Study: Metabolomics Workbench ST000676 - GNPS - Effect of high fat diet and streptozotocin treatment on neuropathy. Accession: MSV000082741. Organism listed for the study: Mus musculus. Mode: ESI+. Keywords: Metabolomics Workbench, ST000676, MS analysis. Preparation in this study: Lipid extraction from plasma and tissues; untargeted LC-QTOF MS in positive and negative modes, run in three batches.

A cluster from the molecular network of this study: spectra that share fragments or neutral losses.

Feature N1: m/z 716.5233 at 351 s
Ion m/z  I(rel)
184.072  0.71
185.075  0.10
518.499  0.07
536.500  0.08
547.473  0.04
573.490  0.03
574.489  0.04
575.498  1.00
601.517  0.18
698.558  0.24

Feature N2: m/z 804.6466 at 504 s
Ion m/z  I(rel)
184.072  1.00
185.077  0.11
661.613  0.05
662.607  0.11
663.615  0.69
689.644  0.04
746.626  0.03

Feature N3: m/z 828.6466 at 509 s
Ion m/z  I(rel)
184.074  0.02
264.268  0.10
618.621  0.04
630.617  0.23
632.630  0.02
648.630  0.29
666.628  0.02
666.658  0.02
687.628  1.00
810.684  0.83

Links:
N3 vs N1: delta m/z 112.123, +C8H16
N2 vs N1: delta m/z 88.123, +C6H16

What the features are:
N3: PE 42:2, C47H90NO8P, [M+H]+; phosphatidylethanolamine by its class-specific fragments.
N1: Ion formula C39H75NO8P+; adduct and structure open. Class: Glycerophospholipids.
N2: PC 37:0, C45H90NO8P, [M+H]+; phosphatidylcholine by its class-specific fragments. Only the total of carbons and double bonds is known.
